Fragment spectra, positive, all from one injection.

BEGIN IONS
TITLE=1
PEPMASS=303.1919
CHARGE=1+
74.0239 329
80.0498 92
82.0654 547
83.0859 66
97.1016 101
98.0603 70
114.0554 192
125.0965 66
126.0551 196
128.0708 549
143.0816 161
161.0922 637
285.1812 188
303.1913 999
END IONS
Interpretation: Composition C14H27N2O5+; not identified further. Class: Carboxylic acids and derivatives. (p = 0.94). Eluted at 267 s.
Annotated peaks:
74.0239 = C2H4NO2+
80.0498 = C5H6N+
82.0654 = C5H8N+
83.0859 = C6H11+
97.1016 = C7H13+
98.0603 = C5H8NO+
114.0554 = C5H8NO2+
125.0965 = C8H13O+
126.0551 = C6H8NO2+
128.0708 = C6H10NO2+
143.0816 = C6H11N2O2+
161.0922 = C6H13N2O3+
285.1812 = C14H25N2O4+ (loss of H2O)
303.1913 = C14H27N2O5+ (precursor)

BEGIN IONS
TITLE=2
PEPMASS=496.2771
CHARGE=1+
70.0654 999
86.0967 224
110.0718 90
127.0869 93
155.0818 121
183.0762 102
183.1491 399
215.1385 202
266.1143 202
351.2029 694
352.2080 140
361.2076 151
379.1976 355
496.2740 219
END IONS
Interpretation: Likely formula C23H37N5O7 ([M+H]+, ion C23H38N5O7+). Class: Polypeptides. (p = 0.96). Eluted at 280 s.
Structure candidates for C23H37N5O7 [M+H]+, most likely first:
CCC(C)C(NC(=O)C1CCCN1C(=O)CNC(=O)C1CCC(=O)N1)C(=O)NC(C(=O)O)C(C)C (in silico), p=0.07
CC(C)CC(NC(=O)C1CCCN1C(=O)CNC(=O)C1CCC(=O)N1)C(=O)NC(C(=O)O)C(C)C (in silico), p=0.04
other, p=0.89
Annotated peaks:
70.0654 = C4H8N+
86.0967 = C5H12N+
110.0718 = C5H8N3+
127.0869 = C6H11N2O+
155.0818 = C7H11N2O2+
183.0762 = C8H11N2O3+
183.1491 = C10H19N2O+
215.1385 = C10H19N2O3+
266.1143 = C12H16N3O4+
351.2029 = C17H27N4O4+
361.2076 = C15H29N4O6+
379.1976 = C18H27N4O5+
496.2740 = C23H38N5O7+ (precursor)

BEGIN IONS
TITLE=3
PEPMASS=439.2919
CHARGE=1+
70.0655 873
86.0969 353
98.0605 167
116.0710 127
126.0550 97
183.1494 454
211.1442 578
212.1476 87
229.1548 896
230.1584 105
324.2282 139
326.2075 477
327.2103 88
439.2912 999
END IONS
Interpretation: Likely formula C22H38N4O5 ([M+H]+, ion C22H39N4O5+). Class: Polypeptides. (p = 0.98). Eluted at 274 s.
Structure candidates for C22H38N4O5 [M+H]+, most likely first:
CC(C)CC(N)C(=O)N1CCCC1C(=O)N1CCCC1C(=O)NC(CC(C)C)C(=O)O, p=0.04
CCC(C)C(NC(=O)C1CCCN1C(=O)C1CCCN1C(=O)C(N)CC(C)C)C(=O)O (in silico), p=0.04
CCC(C)C(N)C(=O)N1CCCC1C(=O)N1CCCC1C(=O)NC(C(=O)O)C(C)CC (in silico), p=0.03
CCC(C)C(N)C(=O)N1CCCC1C(=O)N1CCCC1C(=O)NC(CC(C)C)C(=O)O (in silico), p=0.03
other, p=0.86
Annotated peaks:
70.0655 = C4H8N+
86.0969 = C5H12N+
98.0605 = C5H8NO+
116.0710 = C5H10NO2+
126.0550 = C6H8NO2+
183.1494 = C10H19N2O+
211.1442 = C11H19N2O2+
229.1548 = C11H21N2O3+
324.2282 = C17H30N3O3+
326.2075 = C16H28N3O4+
439.2912 = C22H39N4O5+ (precursor)

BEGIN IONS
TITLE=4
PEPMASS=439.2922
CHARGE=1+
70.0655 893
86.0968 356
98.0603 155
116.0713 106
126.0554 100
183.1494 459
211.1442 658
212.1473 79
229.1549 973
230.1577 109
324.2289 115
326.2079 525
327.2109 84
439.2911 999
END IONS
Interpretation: Likely formula C22H38N4O5 ([M+H]+, ion C22H39N4O5+). Class: Polypeptides. (p = 0.98). Eluted at 271 s.
Structure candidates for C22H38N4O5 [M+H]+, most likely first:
CC(C)CC(N)C(=O)N1CCCC1C(=O)N1CCCC1C(=O)NC(CC(C)C)C(=O)O, p=0.04
CCC(C)C(NC(=O)C1CCCN1C(=O)C1CCCN1C(=O)C(N)CC(C)C)C(=O)O (in silico), p=0.04
CCC(C)C(N)C(=O)N1CCCC1C(=O)N1CCCC1C(=O)NC(C(=O)O)C(C)CC (in silico), p=0.03
CCC(C)C(N)C(=O)N1CCCC1C(=O)N1CCCC1C(=O)NC(CC(C)C)C(=O)O (in silico), p=0.03
other, p=0.86
Annotated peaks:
70.0655 = C4H8N+
86.0968 = C5H12N+
98.0603 = C5H8NO+
116.0713 = C5H10NO2+
126.0554 = C6H8NO2+
183.1494 = C10H19N2O+
211.1442 = C11H19N2O2+
229.1549 = C11H21N2O3+
324.2289 = C17H30N3O3+
326.2079 = C16H28N3O4+
439.2911 = C22H39N4O5+ (precursor)

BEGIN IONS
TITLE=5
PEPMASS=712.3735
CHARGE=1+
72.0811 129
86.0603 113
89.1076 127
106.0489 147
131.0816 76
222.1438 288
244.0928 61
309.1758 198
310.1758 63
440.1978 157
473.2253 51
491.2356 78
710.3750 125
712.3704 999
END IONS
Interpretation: Level 4: C38H46FN9O4 | [M+H]+. Eluted at 273 s.
Annotated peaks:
72.0811 = C4H10N+
86.0603 = C4H8NO+
89.1076 = C4H13N2+
131.0816 = C5H11N2O2+
309.1758 = C20H22FN2+
712.3704 = C38H47FN9O4+ (precursor)

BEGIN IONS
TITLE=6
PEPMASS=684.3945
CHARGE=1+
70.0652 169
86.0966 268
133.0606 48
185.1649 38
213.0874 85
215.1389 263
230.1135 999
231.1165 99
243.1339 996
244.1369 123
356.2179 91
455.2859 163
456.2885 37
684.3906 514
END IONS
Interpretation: Likely formula C31H53N7O10 ([M+H]+, ion C31H54N7O10+). Class: Carboxylic acids and derivatives. (p = 0.97). Eluted at 272 s.
Annotated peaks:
70.0652 = C4H8N+
86.0966 = C5H12N+
133.0606 = C4H9N2O3+
213.0874 = C9H13N2O4+
215.1389 = C10H19N2O3+
230.1135 = C9H16N3O4+
243.1339 = C11H19N2O4+
356.2179 = C17H30N3O5+
684.3906 = C31H54N7O10+ (precursor)

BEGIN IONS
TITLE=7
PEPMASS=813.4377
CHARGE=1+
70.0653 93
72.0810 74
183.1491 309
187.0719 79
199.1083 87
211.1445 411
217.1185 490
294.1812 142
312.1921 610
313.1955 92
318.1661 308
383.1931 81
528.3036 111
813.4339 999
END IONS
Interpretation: Likely formula C36H60N8O13 ([M+H]+, ion C36H61N8O13+). (p = 0.93). Eluted at 268 s.
Annotated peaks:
70.0653 = C4H8N+
72.0810 = C4H10N+
183.1491 = C10H19N2O+
187.0719 = C7H11N2O4+
199.1083 = C9H15N2O3+
211.1445 = C11H19N2O2+
217.1185 = C9H17N2O4+
294.1812 = C15H24N3O3+
312.1921 = C15H26N3O4+
318.1661 = C13H24N3O6+
813.4339 = C36H61N8O13+ (precursor)

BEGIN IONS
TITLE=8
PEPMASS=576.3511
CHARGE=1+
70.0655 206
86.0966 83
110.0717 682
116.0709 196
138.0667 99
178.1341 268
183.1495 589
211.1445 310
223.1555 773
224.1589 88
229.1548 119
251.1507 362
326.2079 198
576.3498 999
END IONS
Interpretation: Likely formula C28H45N7O6 ([M+H]+, ion C28H46N7O6+). Class: Polypeptides. (p = 0.99). Eluted at 274 s.
Structure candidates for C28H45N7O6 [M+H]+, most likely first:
CC(C)CC(NC(=O)C1CCCN1C(=O)C(CC(C)C)NC(=O)C(N)Cc1cnc[nH]1)C(=O)N1CCCC1C(=O)O, p=0.30
CC(C)CC(N)C(=O)NC(Cc1cnc[nH]1)C(=O)N1CCCC1C(=O)NC(CC(C)C)C(=O)N1CCCC1C(=O)O (in silico), p=0.04
other, p=0.66
Annotated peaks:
70.0655 = C4H8N+
86.0966 = C5H12N+
110.0717 = C5H8N3+
116.0709 = C5H10NO2+
138.0667 = C6H8N3O+
178.1341 = C10H16N3+
183.1495 = C10H19N2O+
211.1445 = C11H19N2O2+
223.1555 = C11H19N4O+
229.1548 = C11H21N2O3+
251.1507 = C12H19N4O2+
576.3498 = C28H46N7O6+ (precursor)

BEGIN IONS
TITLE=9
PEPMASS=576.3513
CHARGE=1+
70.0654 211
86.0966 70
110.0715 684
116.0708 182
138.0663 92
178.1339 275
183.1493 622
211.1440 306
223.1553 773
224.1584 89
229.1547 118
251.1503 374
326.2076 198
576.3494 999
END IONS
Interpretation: Likely formula C28H45N7O6 ([M+H]+, ion C28H46N7O6+). Class: Polypeptides. (p = 1.00). Eluted at 273 s.
Structure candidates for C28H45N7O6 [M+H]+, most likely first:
CC(C)CC(NC(=O)C1CCCN1C(=O)C(CC(C)C)NC(=O)C(N)Cc1cnc[nH]1)C(=O)N1CCCC1C(=O)O, p=0.30
CC(C)CC(N)C(=O)NC(Cc1cnc[nH]1)C(=O)N1CCCC1C(=O)NC(CC(C)C)C(=O)N1CCCC1C(=O)O (in silico), p=0.04
other, p=0.66
Annotated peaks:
70.0654 = C4H8N+
86.0966 = C5H12N+
110.0715 = C5H8N3+
116.0708 = C5H10NO2+
138.0663 = C6H8N3O+
178.1339 = C10H16N3+
183.1493 = C10H19N2O+
211.1440 = C11H19N2O2+
229.1547 = C11H21N2O3+
326.2076 = C16H28N3O4+
576.3494 = C28H46N7O6+ (precursor)

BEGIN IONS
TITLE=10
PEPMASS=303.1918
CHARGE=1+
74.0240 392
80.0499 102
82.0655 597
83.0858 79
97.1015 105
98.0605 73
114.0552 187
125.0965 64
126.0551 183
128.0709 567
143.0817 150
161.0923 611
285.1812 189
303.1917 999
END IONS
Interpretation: Composition C14H27N2O5+; not identified further. Class: Carboxylic acids and derivatives. (p = 0.94). Eluted at 264 s.
Annotated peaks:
74.0240 = C2H4NO2+
80.0499 = C5H6N+
82.0655 = C5H8N+
83.0858 = C6H11+
97.1015 = C7H13+
98.0605 = C5H8NO+
114.0552 = C5H8NO2+
125.0965 = C8H13O+
126.0551 = C6H8NO2+
128.0709 = C6H10NO2+
143.0817 = C6H11N2O2+
161.0923 = C6H13N2O3+
285.1812 = C14H25N2O4+ (loss of H2O)
303.1917 = C14H27N2O5+ (precursor)

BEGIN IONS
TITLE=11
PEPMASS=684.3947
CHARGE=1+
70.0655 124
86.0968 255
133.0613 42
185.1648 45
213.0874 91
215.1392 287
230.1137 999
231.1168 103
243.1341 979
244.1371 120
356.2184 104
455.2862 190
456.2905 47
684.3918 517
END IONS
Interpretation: Likely formula C31H53N7O10 ([M+H]+, ion C31H54N7O10+). Class: Carboxylic acids and derivatives. (p = 0.97). Eluted at 287 s.
Annotated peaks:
70.0655 = C4H8N+
86.0968 = C5H12N+
133.0613 = C4H9N2O3+
185.1648 = C10H21N2O+
213.0874 = C9H13N2O4+
215.1392 = C10H19N2O3+
230.1137 = C9H16N3O4+
243.1341 = C11H19N2O4+
684.3918 = C31H54N7O10+ (precursor)

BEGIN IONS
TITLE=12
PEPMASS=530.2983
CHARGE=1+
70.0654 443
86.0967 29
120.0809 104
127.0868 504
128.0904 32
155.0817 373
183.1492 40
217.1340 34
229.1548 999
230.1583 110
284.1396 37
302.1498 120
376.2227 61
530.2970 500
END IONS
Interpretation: Likely formula C27H39N5O6 ([M+H]+, ion C27H40N5O6+). Class: Polypeptides. (p = 1.00). Eluted at 287 s.
Structure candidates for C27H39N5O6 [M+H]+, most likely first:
CCC(C)C(NC(=O)C1CCCN1C(=O)C(Cc1ccccc1)NC(=O)C1CCCN1C(=O)CN)C(=O)O, p=0.49
CC(C)CC(NC(=O)C1CCCN1C(=O)C(Cc1ccccc1)NC(=O)C1CCCN1C(=O)CN)C(=O)O, p=0.21
other, p=0.30
Annotated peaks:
70.0654 = C4H8N+
120.0809 = C8H10N+
127.0868 = C6H11N2O+
155.0817 = C7H11N2O2+
183.1492 = C10H19N2O+
229.1548 = C11H21N2O3+
302.1498 = C16H20N3O3+
376.2227 = C20H30N3O4+
530.2970 = C27H40N5O6+ (precursor)

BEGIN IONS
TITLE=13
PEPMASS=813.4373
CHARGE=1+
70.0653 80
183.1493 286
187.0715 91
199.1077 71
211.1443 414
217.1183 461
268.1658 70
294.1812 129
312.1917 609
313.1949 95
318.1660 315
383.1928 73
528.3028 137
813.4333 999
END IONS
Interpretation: Likely formula C36H60N8O13 ([M+H]+, ion C36H61N8O13+). (p = 0.93). Eluted at 265 s.
Annotated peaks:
70.0653 = C4H8N+
183.1493 = C10H19N2O+
187.0715 = C7H11N2O4+
199.1077 = C9H15N2O3+
211.1443 = C11H19N2O2+
217.1183 = C9H17N2O4+
268.1658 = C13H22N3O3+
294.1812 = C15H24N3O3+
312.1917 = C15H26N3O4+
318.1660 = C13H24N3O6+
813.4333 = C36H61N8O13+ (precursor)

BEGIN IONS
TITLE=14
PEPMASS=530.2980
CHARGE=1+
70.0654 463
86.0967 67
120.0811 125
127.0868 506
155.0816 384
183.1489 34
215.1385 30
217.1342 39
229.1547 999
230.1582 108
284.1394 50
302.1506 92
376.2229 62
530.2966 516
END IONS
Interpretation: Likely formula C27H39N5O6 ([M+H]+, ion C27H40N5O6+). Class: Polypeptides. (p = 1.00). Eluted at 275 s.
Structure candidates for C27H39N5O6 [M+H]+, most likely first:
CCC(C)C(NC(=O)C1CCCN1C(=O)C(Cc1ccccc1)NC(=O)C1CCCN1C(=O)CN)C(=O)O, p=0.49
CC(C)CC(NC(=O)C1CCCN1C(=O)C(Cc1ccccc1)NC(=O)C1CCCN1C(=O)CN)C(=O)O, p=0.21
other, p=0.30
Annotated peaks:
70.0654 = C4H8N+
86.0967 = C5H12N+
120.0811 = C8H10N+
127.0868 = C6H11N2O+
155.0816 = C7H11N2O2+
229.1547 = C11H21N2O3+
284.1394 = C16H18N3O2+
302.1506 = C16H20N3O3+
376.2229 = C20H30N3O4+
530.2966 = C27H40N5O6+ (precursor)

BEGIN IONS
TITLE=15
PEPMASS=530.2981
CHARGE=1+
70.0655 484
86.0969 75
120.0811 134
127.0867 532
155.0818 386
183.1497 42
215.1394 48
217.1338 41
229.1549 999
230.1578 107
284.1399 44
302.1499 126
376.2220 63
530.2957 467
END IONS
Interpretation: Likely formula C27H39N5O6 ([M+H]+, ion C27H40N5O6+). Class: Polypeptides. (p = 0.99). Eluted at 272 s.
Structure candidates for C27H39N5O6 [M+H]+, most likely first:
CCC(C)C(NC(=O)C1CCCN1C(=O)C(Cc1ccccc1)NC(=O)C1CCCN1C(=O)CN)C(=O)O, p=0.49
CC(C)CC(NC(=O)C1CCCN1C(=O)C(Cc1ccccc1)NC(=O)C1CCCN1C(=O)CN)C(=O)O, p=0.21
other, p=0.30
Annotated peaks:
70.0655 = C4H8N+
86.0969 = C5H12N+
120.0811 = C8H10N+
127.0867 = C6H11N2O+
155.0818 = C7H11N2O2+
183.1497 = C10H19N2O+
215.1394 = C10H19N2O3+
217.1338 = C13H17N2O+
229.1549 = C11H21N2O3+
284.1399 = C16H18N3O2+
302.1499 = C16H20N3O3+
376.2220 = C20H30N3O4+
530.2957 = C27H40N5O6+ (precursor)

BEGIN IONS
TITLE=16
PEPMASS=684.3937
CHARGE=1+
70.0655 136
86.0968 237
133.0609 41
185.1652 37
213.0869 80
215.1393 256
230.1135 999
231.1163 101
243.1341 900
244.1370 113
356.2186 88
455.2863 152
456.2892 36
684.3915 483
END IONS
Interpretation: Likely formula C31H53N7O10 ([M+H]+, ion C31H54N7O10+). Class: Carboxylic acids and derivatives. (p = 0.97). Eluted at 274 s.
Annotated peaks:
70.0655 = C4H8N+
86.0968 = C5H12N+
133.0609 = C4H9N2O3+
213.0869 = C9H13N2O4+
215.1393 = C10H19N2O3+
230.1135 = C9H16N3O4+
243.1341 = C11H19N2O4+
684.3915 = C31H54N7O10+ (precursor)

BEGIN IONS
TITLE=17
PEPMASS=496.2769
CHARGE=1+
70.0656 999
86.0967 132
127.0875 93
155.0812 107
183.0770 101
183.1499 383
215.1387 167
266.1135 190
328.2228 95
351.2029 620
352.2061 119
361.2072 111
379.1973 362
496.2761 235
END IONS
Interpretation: Likely formula C23H37N5O7 ([M+H]+, ion C23H38N5O7+). Class: Polypeptides. (p = 0.96). Eluted at 283 s.
Structure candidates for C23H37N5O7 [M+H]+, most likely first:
CCC(C)C(NC(=O)C1CCCN1C(=O)CNC(=O)C1CCC(=O)N1)C(=O)NC(C(=O)O)C(C)C (in silico), p=0.07
CC(C)CC(NC(=O)C1CCCN1C(=O)CNC(=O)C1CCC(=O)N1)C(=O)NC(C(=O)O)C(C)C (in silico), p=0.04
other, p=0.89
Annotated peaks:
70.0656 = C4H8N+
86.0967 = C5H12N+
127.0875 = C6H11N2O+
155.0812 = C7H11N2O2+
183.0770 = C8H11N2O3+
183.1499 = C10H19N2O+
215.1387 = C10H19N2O3+
266.1135 = C12H16N3O4+
328.2228 = C16H30N3O4+
351.2029 = C17H27N4O4+
361.2072 = C15H29N4O6+
379.1973 = C18H27N4O5+
496.2761 = C23H38N5O7+ (precursor)

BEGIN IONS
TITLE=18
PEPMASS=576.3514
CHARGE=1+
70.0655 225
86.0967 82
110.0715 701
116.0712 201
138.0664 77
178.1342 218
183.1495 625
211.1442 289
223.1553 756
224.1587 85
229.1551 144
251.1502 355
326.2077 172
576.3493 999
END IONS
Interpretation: Likely formula C28H45N7O6 ([M+H]+, ion C28H46N7O6+). Class: Polypeptides. (p = 0.99). Eluted at 276 s.
Structure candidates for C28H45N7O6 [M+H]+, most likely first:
CC(C)CC(NC(=O)C1CCCN1C(=O)C(CC(C)C)NC(=O)C(N)Cc1cnc[nH]1)C(=O)N1CCCC1C(=O)O, p=0.30
CC(C)CC(N)C(=O)NC(Cc1cnc[nH]1)C(=O)N1CCCC1C(=O)NC(CC(C)C)C(=O)N1CCCC1C(=O)O (in silico), p=0.04
other, p=0.66
Annotated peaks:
70.0655 = C4H8N+
86.0967 = C5H12N+
110.0715 = C5H8N3+
116.0712 = C5H10NO2+
138.0664 = C6H8N3O+
178.1342 = C10H16N3+
183.1495 = C10H19N2O+
211.1442 = C11H19N2O2+
229.1551 = C11H21N2O3+
326.2077 = C16H28N3O4+
576.3493 = C28H46N7O6+ (precursor)

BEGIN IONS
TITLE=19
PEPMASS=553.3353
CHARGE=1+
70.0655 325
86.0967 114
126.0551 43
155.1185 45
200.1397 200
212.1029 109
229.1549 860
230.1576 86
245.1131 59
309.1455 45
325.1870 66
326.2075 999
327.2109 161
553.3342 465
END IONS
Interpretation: Likely formula C26H44N6O7 ([M+H]+, ion C26H45N6O7+). Class: Polypeptides. (p = 0.99). Eluted at 276 s.
Annotated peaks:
70.0655 = C4H8N+
86.0967 = C5H12N+
126.0551 = C6H8NO2+
155.1185 = C8H15N2O+
200.1397 = C9H18N3O2+
212.1029 = C9H14N3O3+
229.1549 = C11H21N2O3+
245.1131 = C10H17N2O5+
309.1455 = C15H21N2O5+
325.1870 = C15H25N4O4+
326.2075 = C16H28N3O4+
553.3342 = C26H45N6O7+ (precursor)

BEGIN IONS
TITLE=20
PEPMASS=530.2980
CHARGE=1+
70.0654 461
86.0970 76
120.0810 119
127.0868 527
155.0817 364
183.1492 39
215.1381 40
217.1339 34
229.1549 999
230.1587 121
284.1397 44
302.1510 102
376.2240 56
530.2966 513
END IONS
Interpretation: Likely formula C27H39N5O6 ([M+H]+, ion C27H40N5O6+). Class: Polypeptides. (p = 1.00). Eluted at 273 s.
Structure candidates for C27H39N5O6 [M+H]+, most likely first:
CCC(C)C(NC(=O)C1CCCN1C(=O)C(Cc1ccccc1)NC(=O)C1CCCN1C(=O)CN)C(=O)O, p=0.49
CC(C)CC(NC(=O)C1CCCN1C(=O)C(Cc1ccccc1)NC(=O)C1CCCN1C(=O)CN)C(=O)O, p=0.21
other, p=0.30
Annotated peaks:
70.0654 = C4H8N+
86.0970 = C5H12N+
120.0810 = C8H10N+
127.0868 = C6H11N2O+
155.0817 = C7H11N2O2+
229.1549 = C11H21N2O3+
284.1397 = C16H18N3O2+
302.1510 = C16H20N3O3+
376.2240 = C20H30N3O4+
530.2966 = C27H40N5O6+ (precursor)

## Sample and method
Sample origin: Burkholderia cenocepacia
Instrument: impact II
Sample: strain: J2315; medium: M9 minimal medium; method: positive mode, impact II; extract: C18 SPE
Title: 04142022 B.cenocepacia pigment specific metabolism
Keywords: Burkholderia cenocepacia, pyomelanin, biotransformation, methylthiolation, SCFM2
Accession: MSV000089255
